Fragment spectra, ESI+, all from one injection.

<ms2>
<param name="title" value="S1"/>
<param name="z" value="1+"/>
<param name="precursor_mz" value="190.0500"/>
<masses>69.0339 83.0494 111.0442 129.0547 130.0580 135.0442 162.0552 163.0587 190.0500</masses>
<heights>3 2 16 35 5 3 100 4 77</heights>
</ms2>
Ion C10H8NO3+, likely [M+H]+ of C10H7NO3; structure open. Elutes at 1.2 min.
Candidates for C10H7NO3 [M+H]+, with the chance of each: Kynurenic acid, O=C(O)c1cc(=O)c2ccccc2[nH]1, p=33%; 7H-furo[2,3-f][1,3]benzoxazin-3-one, O=C1COc2c1ccc1c2C=NCO1, p=3%; other, p=64%
Assigned peaks: 162.0552: C9H8NO2+; 190.0500: precursor

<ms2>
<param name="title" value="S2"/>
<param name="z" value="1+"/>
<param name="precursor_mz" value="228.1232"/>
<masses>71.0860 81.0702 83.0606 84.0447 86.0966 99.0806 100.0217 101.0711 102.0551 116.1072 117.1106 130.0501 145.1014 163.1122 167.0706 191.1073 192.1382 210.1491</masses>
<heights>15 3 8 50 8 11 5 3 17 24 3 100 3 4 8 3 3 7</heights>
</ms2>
Ion formula C11H18NO4+; adduct and structure open. Likely class: Carboxylic acids and derivatives. Elutes at 2.0 min.
Assigned peaks: 71.0860: C5H11+; 84.0447: C4H6NO+; 86.0966: C5H12N+; 99.0806: C6H11O+; 102.0551: C4H8NO2+; 116.1072: C6H14NO+; 130.0501: C5H8NO3+; 167.0706: C9H11O3+

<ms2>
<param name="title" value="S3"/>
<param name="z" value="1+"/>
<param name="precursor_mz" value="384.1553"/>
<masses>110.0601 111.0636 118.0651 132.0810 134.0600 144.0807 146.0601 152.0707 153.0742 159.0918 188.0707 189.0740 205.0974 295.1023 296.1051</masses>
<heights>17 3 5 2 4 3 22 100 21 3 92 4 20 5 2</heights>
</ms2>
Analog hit: H-phe-trp-oh | NC(Cc1ccccc1)C(=O)NC(Cc1c[nH]c2ccccc12)C(=O)O | [M+H]+ | delta +31.9898 | +O2. Formula C20H21N3O5, [M+H]+. Probably two more oxygens; the site is not known. Treat the relationship as a lead only. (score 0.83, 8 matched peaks). Elutes at 1.4 min.
Assigned peaks: 118.0651: C8H8N+; 132.0810: C9H10N+; 144.0807: C10H10N+; 146.0601: C9H8NO+; 152.0707: C8H10NO2+; 159.0918: C10H11N2+; 188.0707: C11H10NO2+; 205.0974: C11H13N2O2+

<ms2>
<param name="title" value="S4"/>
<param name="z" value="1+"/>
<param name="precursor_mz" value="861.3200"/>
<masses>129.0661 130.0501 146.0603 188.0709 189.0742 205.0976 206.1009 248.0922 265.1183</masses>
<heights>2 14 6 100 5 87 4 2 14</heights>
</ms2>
No confident match or formula. Elutes at 1.5 min.

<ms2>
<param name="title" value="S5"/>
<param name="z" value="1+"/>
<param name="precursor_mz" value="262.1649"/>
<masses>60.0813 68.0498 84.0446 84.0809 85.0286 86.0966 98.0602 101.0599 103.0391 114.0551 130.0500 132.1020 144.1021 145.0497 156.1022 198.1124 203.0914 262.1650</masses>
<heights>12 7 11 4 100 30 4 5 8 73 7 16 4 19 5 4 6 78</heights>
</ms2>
Level 3: CAR 5:0;O | C12H23NO5 | [M+H]+. Elutes at 0.6 min.
Assigned peaks: 60.0813: C3H10N+; 68.0498: C4H6N+; 84.0446: C4H6NO+; 85.0286: C4H5O2+; 86.0966: C5H12N+; 101.0599: C5H9O2+; 103.0391: C4H7O3+; 114.0551: C5H8NO2+; 130.0500: C5H8NO3+; 132.1020: C6H14NO2+; 145.0497: C6H9O4+; 156.1022: C8H14NO2+; 198.1124: C10H16NO3+; 203.0914: C9H15O5+; 262.1650: precursor

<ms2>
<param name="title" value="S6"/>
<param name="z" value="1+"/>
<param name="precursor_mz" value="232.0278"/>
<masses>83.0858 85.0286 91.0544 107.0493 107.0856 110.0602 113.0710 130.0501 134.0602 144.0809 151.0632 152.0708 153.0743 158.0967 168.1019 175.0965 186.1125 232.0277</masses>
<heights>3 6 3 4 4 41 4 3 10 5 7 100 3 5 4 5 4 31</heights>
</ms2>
Ion C8H10NO5S+, likely [M+H]+ of C8H9NO5S; structure open. Elutes at 1.8 min.
Candidates for C8H9NO5S [M+H]+, with the chance of each: Paracetamol sulfate, CC(=O)Nc1ccc(OS(=O)(=O)O)cc1, p=28%; CC(=O)c1cc(N)ccc1OS(=O)(=O)O (in silico), p=5%; other, p=67%
Assigned peaks: 85.0286: C4H5O2+; 110.0602: C6H8NO+; 134.0602: C8H8NO+; 152.0708: C8H10NO2+; 232.0277: precursor

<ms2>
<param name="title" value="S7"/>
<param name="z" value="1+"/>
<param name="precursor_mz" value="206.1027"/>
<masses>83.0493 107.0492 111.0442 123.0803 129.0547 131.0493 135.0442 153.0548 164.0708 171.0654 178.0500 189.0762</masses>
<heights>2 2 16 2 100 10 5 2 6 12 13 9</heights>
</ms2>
Ion C8H16NO5+, likely [M+NH4]+ of C8H12O5; structure open. Elutes at 0.8 min.
Candidates for C8H12O5 [M+NH4]+, with the chance of each: 2-[(2S,5R)-5-(carboxymethyl)oxolan-2-yl]acetic acid, O=C(O)CC1CCC(CC(=O)O)O1, p=28%; other, p=72%
Assigned peaks: 111.0442: C6H7O2+; 129.0547: C6H9O3+; 135.0442: C8H7O2+; 171.0654: C8H11O4+; 189.0762: C8H13O5+

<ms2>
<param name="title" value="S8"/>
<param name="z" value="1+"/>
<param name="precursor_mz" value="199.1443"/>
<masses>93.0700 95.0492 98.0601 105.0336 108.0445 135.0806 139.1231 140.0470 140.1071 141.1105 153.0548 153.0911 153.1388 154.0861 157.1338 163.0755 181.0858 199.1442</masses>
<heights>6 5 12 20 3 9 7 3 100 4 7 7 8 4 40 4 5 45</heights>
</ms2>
Ion formula C10H19N2O2+; adduct and structure open. Elutes at 1.3 min.
Assigned peaks: 93.0700: C7H9+; 95.0492: C6H7O+; 98.0601: C5H8NO+; 105.0336: C7H5O+; 135.0806: C9H11O+; 139.1231: C8H15N2+; 140.1071: C8H14NO+; 153.0911: C9H13O2+; 153.1388: C9H17N2+; 157.1338: C8H17N2O+; 199.1442: precursor

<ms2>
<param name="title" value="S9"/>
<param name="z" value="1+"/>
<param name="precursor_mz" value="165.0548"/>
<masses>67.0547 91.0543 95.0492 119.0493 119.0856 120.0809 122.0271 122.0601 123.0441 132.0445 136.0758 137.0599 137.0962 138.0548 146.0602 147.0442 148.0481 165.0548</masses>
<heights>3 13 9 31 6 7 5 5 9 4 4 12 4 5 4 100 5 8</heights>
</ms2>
Ion formula C9H9O3+; adduct and structure open. Likely class: Cinnamic acids and derivatives. Elutes at 1.2 min.
Assigned peaks: 91.0543: C7H7+; 95.0492: C6H7O+; 119.0493: C8H7O+; 123.0441: C7H7O2+; 137.0599: C8H9O2+; 147.0442: C9H7O2+; 165.0548: precursor

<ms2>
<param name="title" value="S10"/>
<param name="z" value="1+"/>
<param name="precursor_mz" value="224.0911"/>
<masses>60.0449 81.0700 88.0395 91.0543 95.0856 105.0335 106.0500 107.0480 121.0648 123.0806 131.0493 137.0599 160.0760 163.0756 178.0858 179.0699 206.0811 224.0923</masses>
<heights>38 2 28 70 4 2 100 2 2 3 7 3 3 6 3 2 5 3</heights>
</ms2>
Ion C11H14NO4+, likely [M+H]+ of C11H13NO4; structure open. Likely class: Carboxylic acids and derivatives. Elutes at 1.4 min.
Candidates for C11H13NO4 [M+H]+, with the chance of each: phenylacetylserine, O=C(Cc1ccccc1)NC(CO)C(=O)O, p=22%; other, p=78%
Assigned peaks: 60.0449: C2H6NO+; 88.0395: C3H6NO2+; 91.0543: C7H7+; 106.0500: C3H8NO3+; 131.0493: C9H7O+; 163.0756: C10H11O2+; 206.0811: C11H12NO3+; 224.0923: precursor

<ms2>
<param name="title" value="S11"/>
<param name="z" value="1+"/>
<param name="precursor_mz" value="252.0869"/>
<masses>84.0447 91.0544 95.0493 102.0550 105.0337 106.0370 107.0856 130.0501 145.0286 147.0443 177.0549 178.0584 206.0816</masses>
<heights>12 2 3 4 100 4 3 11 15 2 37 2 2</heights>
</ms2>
Ion C12H14NO5+, likely [M+H]+ of C12H13NO5; structure open. Elutes at 1.8 min.
Candidates for C12H13NO5 [M+H]+, with the chance of each: N-feruloylglycine, COc1cc(C=CC(=O)NCC(=O)O)ccc1O, p=40%; COc1cc(C=CC(=O)O)ccc1OC(=O)CN (in silico), p=4%; other, p=56%
Assigned peaks: 84.0447: C4H6NO+; 102.0550: C4H8NO2+; 105.0337: C7H5O+; 130.0501: C5H8NO3+; 145.0286: C9H5O2+; 177.0549: C10H9O3+

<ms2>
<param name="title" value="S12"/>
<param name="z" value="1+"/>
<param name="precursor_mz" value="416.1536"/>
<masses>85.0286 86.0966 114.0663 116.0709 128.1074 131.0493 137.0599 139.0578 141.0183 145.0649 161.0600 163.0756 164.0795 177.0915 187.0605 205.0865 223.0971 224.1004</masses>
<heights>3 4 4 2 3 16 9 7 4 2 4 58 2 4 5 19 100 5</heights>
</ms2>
Ion C18H26NO10+, likely [M+NH4]+ of C18H22O10; structure open. Likely class: Organooxygen compounds. Elutes at 1.9 min.
Candidates for C18H22O10 [M+NH4]+, with the chance of each: COc1cc(CC2CCC(=O)O2)ccc1OC1OC(C(=O)O)C(O)C(O)C1O, p=25%; COc1ccc(CC2CCC(=O)O2)cc1OC1OC(C(=O)O)C(O)C(O)C1O, p=7%; other, p=68%
Assigned peaks: 131.0493: C9H7O+; 137.0599: C8H9O2+; 163.0756: C10H11O2+; 187.0605: C8H11O5+; 205.0865: C12H13O3+; 223.0971: C12H15O4+

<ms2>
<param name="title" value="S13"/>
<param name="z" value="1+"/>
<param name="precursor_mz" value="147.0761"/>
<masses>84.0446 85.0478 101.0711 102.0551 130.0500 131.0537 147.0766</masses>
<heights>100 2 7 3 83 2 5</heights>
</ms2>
Ion formula C5H11N2O3+; adduct and structure open. Likely class: Carboxylic acids and derivatives. Possibly formed in the source. Elutes at 1.6 min.
Assigned peaks: 84.0446: C4H6NO+; 101.0711: C4H9N2O+; 130.0500: C5H8NO3+; 147.0766: precursor

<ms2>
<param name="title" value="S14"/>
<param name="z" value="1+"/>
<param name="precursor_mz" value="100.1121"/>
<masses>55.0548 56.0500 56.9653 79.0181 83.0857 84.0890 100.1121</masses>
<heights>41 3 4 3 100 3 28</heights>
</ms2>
Ion formula C6H14N+; adduct and structure open. Likely class: Organonitrogen compounds. Elutes at 0.6 min.
Assigned peaks: 55.0548: C4H7+; 83.0857: C6H11+; 100.1121: precursor

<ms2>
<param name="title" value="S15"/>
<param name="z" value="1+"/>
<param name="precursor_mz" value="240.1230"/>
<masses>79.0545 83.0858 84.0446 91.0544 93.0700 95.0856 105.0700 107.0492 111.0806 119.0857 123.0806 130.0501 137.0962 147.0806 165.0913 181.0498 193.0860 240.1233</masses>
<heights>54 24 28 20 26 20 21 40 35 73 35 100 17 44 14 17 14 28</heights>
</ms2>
Ion formula C12H18NO4+; adduct and structure open. Likely class: Carboxylic acids and derivatives. Elutes at 2.2 min.
Assigned peaks: 79.0545: C6H7+; 83.0858: C6H11+; 84.0446: C4H6NO+; 91.0544: C7H7+; 93.0700: C7H9+; 95.0856: C7H11+; 105.0700: C8H9+; 107.0492: C7H7O+; 111.0806: C7H11O+; 119.0857: C9H11+; 123.0806: C8H11O+; 130.0501: C5H8NO3+; 137.0962: C9H13O+; 147.0806: C10H11O+; 165.0913: C10H13O2+; 181.0498: C9H9O4+; 193.0860: C11H13O3+; 240.1233: precursor

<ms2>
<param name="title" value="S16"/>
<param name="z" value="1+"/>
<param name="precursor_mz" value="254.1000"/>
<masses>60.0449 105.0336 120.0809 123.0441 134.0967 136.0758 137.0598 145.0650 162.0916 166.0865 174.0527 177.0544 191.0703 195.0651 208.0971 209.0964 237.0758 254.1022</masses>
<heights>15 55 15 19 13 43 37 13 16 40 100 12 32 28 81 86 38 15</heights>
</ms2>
Ion C10H17NNaO5+, likely [M+Na]+ of C10H17NO5; structure open. Likely class: Carboxylic acids and derivatives. Another ion of the same compound would help confirm this. Elutes at 1.4 min.
Assigned peaks: 60.0449: C2H6NO+; 105.0336: C7H5O+; 120.0809: C8H10N+; 123.0441: C7H7O2+; 134.0967: C9H12N+; 136.0758: C8H10NO+; 137.0598: C8H9O2+; 162.0916: C10H12NO+; 166.0865: C9H12NO2+; 177.0544: C10H9O3+; 195.0651: C10H11O4+; 254.1022: precursor

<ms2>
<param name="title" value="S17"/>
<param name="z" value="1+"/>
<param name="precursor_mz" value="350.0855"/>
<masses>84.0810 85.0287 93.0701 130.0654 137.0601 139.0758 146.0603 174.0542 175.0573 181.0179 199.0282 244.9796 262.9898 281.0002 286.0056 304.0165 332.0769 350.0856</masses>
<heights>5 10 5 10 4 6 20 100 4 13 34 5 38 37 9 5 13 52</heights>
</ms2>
Ion C16H16NO8+, likely [M+H]+ of C16H15NO8; structure open. Elutes at 1.9 min.
Assigned peaks: 84.0810: C5H10N+; 85.0287: C4H5O2+; 93.0701: C7H9+; 130.0654: C9H8N+; 139.0758: C8H11O2+; 146.0603: C9H8NO+; 174.0542: C10H8NO2+; 332.0769: C16H14NO7+; 350.0856: precursor

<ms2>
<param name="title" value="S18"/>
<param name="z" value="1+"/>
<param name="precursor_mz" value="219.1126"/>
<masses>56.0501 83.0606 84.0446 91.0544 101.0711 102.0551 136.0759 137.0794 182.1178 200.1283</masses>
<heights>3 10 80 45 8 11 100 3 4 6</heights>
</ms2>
Ion C12H15N2O2+, likely [M+H]+ of C12H14N2O2; structure open. Elutes at 1.7 min.
Assigned peaks: 83.0606: C4H7N2+; 84.0446: C4H6NO+; 91.0544: C7H7+; 101.0711: C4H9N2O+; 102.0551: C4H8NO2+; 136.0759: C8H10NO+

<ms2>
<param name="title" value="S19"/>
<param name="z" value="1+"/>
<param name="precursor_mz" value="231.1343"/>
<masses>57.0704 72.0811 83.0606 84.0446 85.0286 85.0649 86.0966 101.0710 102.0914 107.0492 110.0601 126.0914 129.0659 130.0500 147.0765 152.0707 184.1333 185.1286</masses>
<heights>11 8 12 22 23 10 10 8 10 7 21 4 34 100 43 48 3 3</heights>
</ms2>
Ion C10H19N2O4+, likely [M+H]+ of C10H18N2O4; structure open. Likely class: Carboxylic acids and derivatives. Elutes at 0.9 min.
Candidates for C10H18N2O4 [M+H]+, with the chance of each: valerylglutamine, CCCCC(=O)NC(CCC(N)=O)C(=O)O, p=21%; isovalerylglutamine, CC(C)CC(=O)NC(CCC(N)=O)C(=O)O, p=6%; other, p=73%
Assigned peaks: 57.0704: C4H9+; 72.0811: C4H10N+; 83.0606: C4H7N2+; 84.0446: C4H6NO+; 85.0286: C4H5O2+; 85.0649: C5H9O+; 86.0966: C5H12N+; 101.0710: C4H9N2O+; 102.0914: C5H12NO+; 107.0492: C7H7O+; 110.0601: C6H8NO+; 129.0659: C5H9N2O2+; 130.0500: C5H8NO3+; 147.0765: C5H11N2O3+; 152.0707: C8H10NO2+

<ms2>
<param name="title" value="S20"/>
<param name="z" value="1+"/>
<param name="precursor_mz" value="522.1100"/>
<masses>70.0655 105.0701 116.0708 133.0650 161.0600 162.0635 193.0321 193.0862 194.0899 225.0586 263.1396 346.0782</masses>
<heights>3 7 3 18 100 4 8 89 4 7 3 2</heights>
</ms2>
No confident match or formula. Elutes at 2.0 min.

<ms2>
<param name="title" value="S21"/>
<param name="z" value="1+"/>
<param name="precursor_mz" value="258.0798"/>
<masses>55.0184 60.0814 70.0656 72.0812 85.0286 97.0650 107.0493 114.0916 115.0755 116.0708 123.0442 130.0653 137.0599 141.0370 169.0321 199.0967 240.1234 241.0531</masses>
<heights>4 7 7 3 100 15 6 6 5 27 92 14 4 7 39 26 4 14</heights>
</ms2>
Ion C11H16NO4S+, likely [M+H]+ of C11H15NO4S; structure open. Elutes at 1.9 min.
Assigned peaks: 60.0814: C3H10N+; 70.0656: C4H8N+; 85.0286: C4H5O2+; 97.0650: C6H9O+; 107.0493: C7H7O+; 114.0916: C6H12NO+; 115.0755: C6H11O2+; 116.0708: C5H10NO2+; 123.0442: C7H7O2+; 130.0653: C9H8N+; 137.0599: C8H9O2+; 141.0370: C7H9OS+; 169.0321: C8H9O2S+; 199.0967: C10H15O4+; 241.0531: C11H13O4S+

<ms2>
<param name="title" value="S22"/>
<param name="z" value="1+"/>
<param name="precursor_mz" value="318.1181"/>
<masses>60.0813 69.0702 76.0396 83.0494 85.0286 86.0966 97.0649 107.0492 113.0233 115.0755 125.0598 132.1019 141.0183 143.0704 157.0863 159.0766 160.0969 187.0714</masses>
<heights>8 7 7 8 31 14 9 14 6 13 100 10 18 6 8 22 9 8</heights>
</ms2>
Ion C13H20NO8+, likely [M+NH4]+ of C13H16O8; structure open. Likely class: Organooxygen compounds. Elutes at 1.1 min.
Assigned peaks: 69.0702: C5H9+; 83.0494: C5H7O+; 85.0286: C4H5O2+; 97.0649: C6H9O+; 107.0492: C7H7O+; 113.0233: C5H5O3+; 115.0755: C6H11O2+; 125.0598: C7H9O2+; 141.0183: C6H5O4+; 143.0704: C7H11O3+; 157.0863: C8H13O3+; 160.0969: C7H14NO3+

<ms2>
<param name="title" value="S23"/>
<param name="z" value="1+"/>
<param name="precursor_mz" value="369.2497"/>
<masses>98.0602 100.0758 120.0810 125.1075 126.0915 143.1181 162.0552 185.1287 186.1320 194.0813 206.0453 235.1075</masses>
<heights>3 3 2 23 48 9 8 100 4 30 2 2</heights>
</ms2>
Ion formula C18H33N4O4+; adduct and structure open. Elutes at 0.7 min.
Assigned peaks: 125.1075: C7H13N2+; 126.0915: C7H12NO+; 143.1181: C7H15N2O+; 162.0552: C9H8NO2+; 185.1287: C9H17N2O2+; 194.0813: C10H12NO3+

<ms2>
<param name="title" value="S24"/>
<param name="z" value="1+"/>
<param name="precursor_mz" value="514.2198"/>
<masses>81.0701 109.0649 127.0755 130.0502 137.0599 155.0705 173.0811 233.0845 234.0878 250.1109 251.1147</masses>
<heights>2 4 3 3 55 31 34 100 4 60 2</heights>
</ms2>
No annotation. Elutes at 1.6 min.

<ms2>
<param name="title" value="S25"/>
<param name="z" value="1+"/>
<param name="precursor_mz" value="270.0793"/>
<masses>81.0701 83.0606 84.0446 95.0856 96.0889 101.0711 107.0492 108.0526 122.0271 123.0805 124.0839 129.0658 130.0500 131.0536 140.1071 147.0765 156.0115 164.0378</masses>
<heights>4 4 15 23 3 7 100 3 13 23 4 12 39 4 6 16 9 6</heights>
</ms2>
Ion C12H16NO4S+, likely [M+H]+ of C12H15NO4S; structure open. Likely class: Carboxylic acids and derivatives. Elutes at 2.2 min.
Assigned peaks: 81.0701: C6H9+; 84.0446: C4H6NO+; 95.0856: C7H11+; 107.0492: C7H7O+; 122.0271: C3H8NO2S+; 123.0805: C8H11O+; 130.0500: C5H8NO3+; 140.1071: C8H14NO+; 156.0115: C6H6NO2S+; 164.0378: C5H10NO3S+

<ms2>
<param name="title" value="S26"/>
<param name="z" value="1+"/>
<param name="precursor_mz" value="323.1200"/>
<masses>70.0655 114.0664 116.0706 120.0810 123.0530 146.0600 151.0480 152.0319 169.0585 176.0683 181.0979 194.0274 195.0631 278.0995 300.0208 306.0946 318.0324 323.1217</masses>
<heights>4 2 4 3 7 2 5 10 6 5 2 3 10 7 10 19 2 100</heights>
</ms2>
Ion C13H20N2NaO6+, likely [M+Na]+ of C13H20N2O6; structure open. Likely class: Carboxylic acids and derivatives. Elutes at 1.0 min.
Assigned peaks: 70.0655: C4H8N+; 116.0706: C5H10NO2+; 120.0810: C8H10N+; 123.0530: C4H8N2NaO+; 146.0600: C9H8NO+; 151.0480: C5H8N2NaO2+; 152.0319: C5H7NNaO3+; 169.0585: C5H10N2NaO3+; 176.0683: C8H11NNaO2+; 195.0631: C8H12NaO4+; 278.0995: C12H17NNaO5+; 306.0946: C13H17NNaO6+; 323.1217: precursor

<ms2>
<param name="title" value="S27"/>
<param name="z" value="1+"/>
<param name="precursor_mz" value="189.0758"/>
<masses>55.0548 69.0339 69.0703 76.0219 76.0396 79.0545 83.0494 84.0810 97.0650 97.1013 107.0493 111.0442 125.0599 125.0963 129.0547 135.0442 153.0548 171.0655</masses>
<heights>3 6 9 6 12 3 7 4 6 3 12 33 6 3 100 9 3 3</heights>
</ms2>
Ion C8H13O5+, likely [M+H]+ of C8H12O5; structure open. Elutes at 0.7 min.
Candidates for C8H12O5 [M+H]+, with the chance of each: 2-[(2S,5R)-5-(carboxymethyl)oxolan-2-yl]acetic acid, O=C(O)CC1CCC(CC(=O)O)O1, p=41%; other, p=59%
Assigned peaks: 69.0339: C4H5O+; 69.0703: C5H9+; 83.0494: C5H7O+; 97.0650: C6H9O+; 107.0493: C7H7O+; 111.0442: C6H7O2+; 125.0599: C7H9O2+; 129.0547: C6H9O3+; 135.0442: C8H7O2+

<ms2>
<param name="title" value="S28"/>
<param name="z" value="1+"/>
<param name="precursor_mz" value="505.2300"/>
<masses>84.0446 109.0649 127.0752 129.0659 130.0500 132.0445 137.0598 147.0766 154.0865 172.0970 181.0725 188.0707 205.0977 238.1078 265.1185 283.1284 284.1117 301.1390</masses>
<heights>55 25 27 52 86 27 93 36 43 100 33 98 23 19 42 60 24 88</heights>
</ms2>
Ion C24H33N4O8+, likely [M+H]+ of C24H32N4O8; structure open. Likely class: Carboxylic acids and derivatives. Elutes at 1.0 min.
Assigned peaks: 84.0446: C4H6NO+; 109.0649: C7H9O+; 127.0752: C7H11O2+; 129.0659: C5H9N2O2+; 130.0500: C5H8NO3+; 132.0445: C8H6NO+; 137.0598: C8H9O2+; 147.0766: C5H11N2O3+; 154.0865: C8H12NO2+; 172.0970: C8H14NO3+; 181.0725: C7H9N4O2+; 188.0707: C11H10NO2+; 205.0977: C11H13N2O2+; 238.1078: C12H16NO4+; 265.1185: C13H17N2O4+; 283.1284: C13H19N2O5+; 301.1390: C13H21N2O6+

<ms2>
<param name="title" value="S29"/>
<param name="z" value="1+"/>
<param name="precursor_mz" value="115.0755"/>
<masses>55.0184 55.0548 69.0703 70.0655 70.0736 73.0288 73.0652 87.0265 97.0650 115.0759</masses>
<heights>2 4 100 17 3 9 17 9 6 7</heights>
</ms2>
Gamma-Caprolactone, C6H10O2, [M+H]+, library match (level 2). SMILES CCC1CCC(=O)O1. (Lactones). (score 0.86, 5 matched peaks). Elutes at 1.9 min.
Assigned peaks: 55.0548: C4H7+; 69.0703: C5H9+; 73.0652: C4H9O+; 97.0650: C6H9O+; 115.0759: precursor

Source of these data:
Organism: Homo sapiens
MS platform: Q Exactive
Method: C18 positive ESI, Q Exactive
Clinical group: healthy
Material: urine
Extract: methanol
Data set: Amerindians UrbanizationGradient
Tags: feces, urine, skin, urban
MassIVE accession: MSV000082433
